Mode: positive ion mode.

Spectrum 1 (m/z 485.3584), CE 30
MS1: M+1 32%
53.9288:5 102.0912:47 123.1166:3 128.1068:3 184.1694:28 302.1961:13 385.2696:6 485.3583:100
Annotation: Main product ions: 184.1694 C11H22NO+, 102.0912 C5H12NO+. Ion formula C26H49N2O6+; adduct and structure open. Likely class: Piperidines. RT = 0.8 min

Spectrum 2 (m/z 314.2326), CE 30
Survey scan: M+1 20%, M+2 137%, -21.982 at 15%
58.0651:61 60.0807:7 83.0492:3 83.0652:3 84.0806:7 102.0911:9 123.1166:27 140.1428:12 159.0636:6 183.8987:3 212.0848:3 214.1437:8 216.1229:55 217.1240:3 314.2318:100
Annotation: Ion formula C17H32NO4+; adduct and structure open. RT = 0.8 min

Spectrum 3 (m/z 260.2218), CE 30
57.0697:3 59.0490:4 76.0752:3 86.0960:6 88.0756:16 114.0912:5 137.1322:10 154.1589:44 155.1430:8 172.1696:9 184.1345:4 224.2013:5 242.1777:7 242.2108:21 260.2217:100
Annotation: Peaks explained: 242.2108 C14H28NO2+, 154.1589 C10H20N+, 137.1322 C10H17+, 88.0756 C4H10NO+. C14H30NO3+; most likely C14H29NO3 as [M+H]+. No structure assigned. RT = 0.8 min

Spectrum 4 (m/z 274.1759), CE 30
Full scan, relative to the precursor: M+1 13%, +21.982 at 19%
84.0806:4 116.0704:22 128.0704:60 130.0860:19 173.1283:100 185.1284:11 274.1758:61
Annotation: Tentative composition C12H24N3O4+. RT = 0.8 min

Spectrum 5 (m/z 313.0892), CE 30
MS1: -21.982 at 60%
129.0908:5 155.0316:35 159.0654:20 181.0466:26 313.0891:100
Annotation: C12H18NaO8+; most likely C12H18O8 as [M+Na]+. No structure assigned. RT = 0.8 min.
Candidates for C12H18O8 [M+Na]+, with the chance of each: COC(=O)CCC(=O)OCCOC(=O)CCC(=O)OC 0.17; 2-(2-acetyloxypropanoyloxy)ethyl 2-acetyloxypropanoate, CC(=O)OC(C)C(=O)OCCOC(=O)C(C)OC(C)=O 0.11; 2,3-diacetyloxypropyl 2-acetyloxypropanoate, CC(=O)OCC(COC(=O)C(C)OC(C)=O)OC(C)=O 0.10; 2-(3-acetyloxypropanoyloxy)ethyl 3-acetyloxypropanoate, CC(=O)OCCC(=O)OCCOC(=O)CCOC(C)=O 0.09; none of these 0.53

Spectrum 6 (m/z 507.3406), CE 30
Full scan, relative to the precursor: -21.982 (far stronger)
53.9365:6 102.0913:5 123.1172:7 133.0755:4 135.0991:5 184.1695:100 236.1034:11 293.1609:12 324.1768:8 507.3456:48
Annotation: C26H48N2NaO6+; most likely C26H48N2O6 as [M+Na]+. No structure assigned. This ion alone may not settle the call. RT = 0.8 min

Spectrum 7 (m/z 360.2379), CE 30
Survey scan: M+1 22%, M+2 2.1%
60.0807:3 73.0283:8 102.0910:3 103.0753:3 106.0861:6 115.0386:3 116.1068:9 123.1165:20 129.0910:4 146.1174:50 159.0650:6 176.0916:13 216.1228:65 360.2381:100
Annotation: Tentative composition C18H34NO6+. RT = 0.8 min

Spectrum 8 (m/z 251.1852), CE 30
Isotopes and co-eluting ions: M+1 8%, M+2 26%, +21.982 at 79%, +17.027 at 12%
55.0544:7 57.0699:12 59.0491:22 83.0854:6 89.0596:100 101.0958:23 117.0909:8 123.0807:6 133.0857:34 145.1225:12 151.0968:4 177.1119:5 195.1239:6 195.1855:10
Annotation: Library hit: Tetraethyleneglycol monobutyl ether; C12H26O5; [M+H]+; CCCCOCCOCCOCCOCCO. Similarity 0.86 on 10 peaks. RT = 0.8 min

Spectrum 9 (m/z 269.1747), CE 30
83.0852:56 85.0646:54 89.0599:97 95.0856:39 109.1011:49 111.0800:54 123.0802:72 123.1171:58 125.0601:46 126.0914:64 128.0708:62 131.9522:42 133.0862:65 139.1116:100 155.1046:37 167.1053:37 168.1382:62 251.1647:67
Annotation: Ion formula C15H25O4+; adduct and structure open. RT = 0.8 min.
Candidates for C15H24O4 [M+H]+, with the chance of each: C=CC1(C)CCC(C(C)C(=O)C=CC(C)(C)OO)O1 0.09; C=CC1(C)CCC(C(C)C2(O)CC(C(=C)C)OO2)O1 0.06; none of these 0.85

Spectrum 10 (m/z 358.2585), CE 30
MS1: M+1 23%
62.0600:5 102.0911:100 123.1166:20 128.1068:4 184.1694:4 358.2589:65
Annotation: Fragment formulas: 123.1166 C9H15+, 102.0911 C5H12NO+. Tentative composition C19H36NO5+. RT = 0.9 min

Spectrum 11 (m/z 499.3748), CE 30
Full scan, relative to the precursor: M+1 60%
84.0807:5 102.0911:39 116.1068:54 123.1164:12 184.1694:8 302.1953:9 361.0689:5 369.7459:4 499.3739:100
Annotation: C27H51N2O6+; most likely C27H50N2O6 as [M+H]+. No structure assigned. RT = 0.9 min

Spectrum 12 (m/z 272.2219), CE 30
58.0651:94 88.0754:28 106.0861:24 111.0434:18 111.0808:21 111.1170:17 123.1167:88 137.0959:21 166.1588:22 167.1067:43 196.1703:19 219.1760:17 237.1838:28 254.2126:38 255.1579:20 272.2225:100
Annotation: Ion formula C15H30NO3+; adduct and structure open. RT = 0.9 min

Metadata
Mass spectrometer: Thermo Orbitrap ID-X Tribrid
Method: positive mode lipidomics, C18
Run type: pooled QC
This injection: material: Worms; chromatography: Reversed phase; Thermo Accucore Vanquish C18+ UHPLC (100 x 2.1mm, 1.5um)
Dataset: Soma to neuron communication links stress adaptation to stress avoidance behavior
